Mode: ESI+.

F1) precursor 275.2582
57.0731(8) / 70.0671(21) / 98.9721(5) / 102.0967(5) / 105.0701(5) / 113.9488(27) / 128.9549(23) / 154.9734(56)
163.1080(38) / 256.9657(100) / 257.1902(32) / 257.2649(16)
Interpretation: No confident match or formula. tR 1.9 min.

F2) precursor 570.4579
89.0599(5) C4H9O2+ / 133.0853(12) C6H13O3+ / 177.1110(8) C8H17O4+ / 221.1369(2) C10H21O5+ / 265.1642(1) / 283.1741(2) / 327.1997(2) C14H31O8+ / 371.2275(49) C16H35O9+
512.3611(3) / 553.4289(10) C29H61O9+ (NH3 lost) / 568.6429(1) / 570.4559(100) precursor
Interpretation: C29H64NO9+; most likely C29H60O9 as [M+NH4]+. No structure assigned. Class: Organooxygen compounds. tR 1.9 min.
Ranked candidates for C29H60O9 [M+NH4]+: CCCCCCCCCCCC(C)OCCOCCOCCOCCOCCOCCOCCOCCO 23%; CCCCCCCCCCCCCOCCOCCOCCOCCOCCOCCOCCOCCO 6%; CCCCCCC(CCCCCC)OCCOCCOCCOCCOCCOCCOCCOCCO (in silico) 3%; something else 68%

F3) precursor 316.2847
57.0734(1) / 69.0703(1) / 70.0672(1) / 71.0893(1) / 72.0799(1) / 87.0438(5) C4H7O2+ / 88.0764(1) C4H10NO+ / 88.1118(1)
95.0930(1) / 97.1005(1) C7H13+ / 102.0925(2) / 111.1191(1) / 141.0950(1) / 141.1269(1) / 215.1589(1) / 221.2275(1) C16H29+ (C2H9NO3 lost)
230.2459(2) / 231.2106(1) C17H27+ (CH11NO3 lost) / 235.2070(2) C16H27O+ (C2H11NO2 lost) / 239.2188(1) / 249.2248(2) / 256.2630(25) C16H34NO+ (C2H4O2 lost) / 256.9663(2) / 257.2452(1)
263.1562(1) / 263.2463(1) / 267.2309(14) C17H31O2+ (CH7NO lost) / 274.2679(1) / 275.0787(1) / 275.1606(1) / 281.1667(1) / 281.2475(3) C18H33O2+ (H2O + NH3 lost)
299.1945(2) / 299.2611(15) / 316.2849(100) precursor
Interpretation: Composition C18H38NO3+; not identified further. tR 2.0 min.
Ranked candidates for C18H37NO3 [M+H]+: 2-[dodecyl(2-hydroxyethyl)amino]ethyl acetate, CCCCCCCCCCCCN(CCO)CCOC(C)=O 26%; something else 74%

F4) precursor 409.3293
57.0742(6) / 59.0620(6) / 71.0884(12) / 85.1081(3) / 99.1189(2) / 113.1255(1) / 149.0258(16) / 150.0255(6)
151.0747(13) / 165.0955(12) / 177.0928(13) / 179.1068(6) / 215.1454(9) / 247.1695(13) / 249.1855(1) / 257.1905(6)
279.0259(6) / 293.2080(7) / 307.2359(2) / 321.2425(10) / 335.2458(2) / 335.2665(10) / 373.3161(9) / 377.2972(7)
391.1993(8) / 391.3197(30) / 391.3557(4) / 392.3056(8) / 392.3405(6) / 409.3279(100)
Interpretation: Unassigned. tR 2.0 min.

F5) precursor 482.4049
89.0605(10) / 104.1070(2) / 133.0857(17) / 177.1119(10) / 195.1227(2) / 239.1486(3) / 283.0499(3) / 283.1754(76) C12H27O7+
465.1309(2) / 465.3793(28) C25H53O7+ (NH3 lost) / 482.4034(100) precursor
Interpretation: C25H56NO7+; most likely C25H52O7 as [M+NH4]+. No structure assigned. Class: Organooxygen compounds. tR 2.0 min.
Ranked candidates for C25H52O7 [M+NH4]+: CCCCCCCCCCCCCOCCOCCOCCOCCOCCOCCO 22%; CCCCCCCCCCCC(C)OCCOCCOCCOCCOCCOCCO (in silico) 10%; something else 68%

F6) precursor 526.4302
89.0607(6) / 133.0860(13) / 177.1120(7) / 221.1384(2) / 223.0518(2) / 239.1489(2) / 283.1759(2) C12H27O7+ / 327.2023(55) C14H31O8+
397.0639(1) / 453.1227(5) / 509.1855(20) / 509.4047(16) C27H57O8+ (NH3 lost) / 526.4320(100) precursor
Interpretation: C27H60NO8+; most likely C27H56O8 as [M+NH4]+. No structure assigned. Class: Organooxygen compounds. tR 2.1 min.

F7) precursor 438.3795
89.0607(15) / 133.0860(26) / 151.0964(3) / 177.1113(8) / 195.1231(4) / 239.1495(100) C10H23O6+ / 421.3539(56) C23H49O6+ (NH3 lost) / 438.3794(83) precursor
Interpretation: C23H52NO6+; most likely C23H48O6 as [M+NH4]+. No structure assigned. Class: Organooxygen compounds. tR 2.2 min.
Ranked candidates for C23H48O6 [M+NH4]+: 2-[2-[2-[2-(2-tridecoxyethoxy)ethoxy]ethoxy]ethoxy]ethanol, CCCCCCCCCCCCCOCCOCCOCCOCCOCCO 20%; CCCCCCCCCCCC(C)OCCOCCOCCOCCOCCO (in silico) 8%; CC(C)CC(C)CCCC(C)CCOCCOCCOCCOCCOCCO 3%; something else 69%

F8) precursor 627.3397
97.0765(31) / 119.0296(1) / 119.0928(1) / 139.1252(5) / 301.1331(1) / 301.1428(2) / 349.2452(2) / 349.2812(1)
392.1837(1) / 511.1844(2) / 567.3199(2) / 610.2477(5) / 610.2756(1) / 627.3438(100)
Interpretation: No confident match or formula. tR 2.2 min.

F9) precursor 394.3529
89.0612(16) / 133.0866(18) / 151.0970(4) / 177.1130(6) / 195.1228(100) C8H19O5+ / 377.3265(71) C21H45O5+ (NH3 lost) / 394.3529(50) precursor
Interpretation: C21H48NO5+; most likely C21H44O5 as [M+NH4]+. No structure assigned. Class: Organooxygen compounds. tR 2.2 min.
Ranked candidates for C21H44O5 [M+NH4]+: 2-[2-[2-(2-tridecoxyethoxy)ethoxy]ethoxy]ethanol, CCCCCCCCCCCCCOCCOCCOCCOCCO 26%; 2-[2-[2-[2-(11-methyldodecoxy)ethoxy]ethoxy]ethoxy]ethanol, CC(C)CCCCCCCCCCOCCOCCOCCOCCO 3%; something else 71%

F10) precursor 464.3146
88.1119(3) C5H14N+ / 155.0117(1) / 171.1380(7) C10H19O2+ / 173.0231(1) / 282.0522(1) / 292.2993(19) C20H38N+ / 310.3109(12) C20H40NO+ / 390.2776(3) C20H41NO4P+ (C3H6O2 lost)
446.3036(11) C23H45NO5P+ (H2O lost) / 447.2331(1) / 447.3290(1) / 464.3128(100) precursor
Interpretation: Lipid LPE O-18:2 (C23H46NO6P, [M+H]+); chains and positions are not fixed. tR 2.2 min.

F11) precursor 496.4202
89.0604(8) / 133.0859(14) / 177.1115(9) / 195.1216(2) / 239.1492(3) / 283.1752(67) C12H27O7+ / 479.3947(23) C26H55O7+ (NH3 lost) / 496.4209(100) precursor
Interpretation: C26H58NO7+; most likely C26H54O7 as [M+NH4]+. No structure assigned. Class: Organooxygen compounds. tR 2.4 min.
Ranked candidates for C26H54O7 [M+NH4]+: 3,6,9,12,15,18-Hexaoxadotriacontan-1-ol, CCCCCCCCCCCCCCOCCOCCOCCOCCOCCOCCO 30%; CCCCCCCCCCCCC(C)OCCOCCOCCOCCOCCOCCO (in silico) 7%; something else 63%

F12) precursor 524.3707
86.0977(2) / 104.1079(12) C5H14NO+ / 125.0000(3) C2H6O4P+ / 166.0627(1) / 184.0733(41) C5H15NO4P+ / 258.1089(2) C8H21NO6P+ / 341.3059(5) C21H41O3+ / 447.2880(2) C23H44O6P+ (C3H11NO lost)
506.3615(33) C26H53NO6P+ (H2O lost) / 522.7026(3) / 524.3712(100) precursor
Interpretation: LPC 18:0, C26H54NO7P, [M+H]+; lysophosphatidylcholine by its class-specific fragments. Branching and the place of the chain on the backbone are not determined. tR 2.5 min.

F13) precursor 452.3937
89.0604(13) / 133.0859(23) / 151.0961(3) / 177.1119(7) / 195.1235(3) / 239.1491(100) C10H23O6+ / 435.3688(49) C24H51O6+ (NH3 lost) / 452.3953(94) precursor
Interpretation: C24H54NO6+; most likely C24H50O6 as [M+NH4]+. No structure assigned. Class: Organooxygen compounds. tR 2.5 min.
Ranked candidates for C24H50O6 [M+NH4]+: CCCCCCCCCCCCCCOCCOCCOCCOCCOCCO 43%; CCCCCCCCCCCCC(C)OCCOCCOCCOCCOCCO (in silico) 5%; something else 52%

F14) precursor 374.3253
69.0713(2) / 83.0867(2) / 95.0872(4) / 97.0993(2) / 109.1019(3) / 121.1020(7) C9H13+ / 135.1169(8) C10H15+ / 149.1317(4) C11H17+
163.1470(3) / 177.1638(3) / 247.2422(25) C18H31+ / 265.2518(62) C18H33O+ / 283.2677(9) / 326.3385(3) / 339.2901(94) C21H39O3+ (H2O + NH3 lost) / 357.3012(100) C21H41O4+ (NH3 lost)
374.3240(47) precursor
Interpretation: Lipid MG 18:1 (C21H40O4, [M+NH4]+); chains and positions are not fixed. tR 2.8 min.

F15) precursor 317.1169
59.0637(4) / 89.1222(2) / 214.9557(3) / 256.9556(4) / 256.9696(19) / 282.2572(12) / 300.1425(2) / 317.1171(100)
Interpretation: No confident match or formula. tR 2.9 min.

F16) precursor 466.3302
155.0112(1) / 239.1475(1) / 294.3145(22) C20H40N+ / 312.3254(11) C20H42NO+ / 392.2897(4) C20H43NO4P+ (C3H6O2 lost) / 423.2867(1) / 448.3175(12) C23H47NO5P+ (H2O lost) / 449.3886(1)
466.3306(100) precursor
Interpretation: C23H49NO6P+; most likely C23H48NO6P as [M+H]+. No structure assigned. Class: Glycerophospholipids. tR 2.9 min.

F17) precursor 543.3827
149.0742(6) C5H13N2OS+ / 261.1258(2) / 265.2524(2) / 294.2792(4) / 336.2896(19) C21H38NO2+ / 413.3192(100) C23H45N2O2S+ / 525.3714(51) C29H53N2O4S+ (H2O lost) / 543.3807(37) precursor
Interpretation: C29H55N2O5S+; most likely C29H54N2O5S as [M+H]+. No structure assigned. Class: Fatty Acyls. tR 3.3 min.
Ranked candidates for C29H54N2O5S [M+H]+: CCCCCCCCC=CCCCCCCCC(=O)SCCNC(=O)CCNC(=O)C(O)C(C)(C)CO (in silico) 17%; something else 83%

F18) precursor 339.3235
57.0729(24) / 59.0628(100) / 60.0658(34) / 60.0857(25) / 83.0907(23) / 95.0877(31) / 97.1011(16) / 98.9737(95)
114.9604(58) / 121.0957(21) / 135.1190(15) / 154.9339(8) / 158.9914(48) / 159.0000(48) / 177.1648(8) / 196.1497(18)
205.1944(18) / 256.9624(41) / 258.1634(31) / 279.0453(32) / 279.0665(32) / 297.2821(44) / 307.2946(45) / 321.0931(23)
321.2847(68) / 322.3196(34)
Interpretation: Not annotated. tR 3.8 min.

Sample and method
Run type: pooled QC
Method: positive mode
Title: Metabolomics Workbench ST000753 - GNPS - Comparison of the metabolome and lipidome of wild type and mdx/mTR mice
Tags: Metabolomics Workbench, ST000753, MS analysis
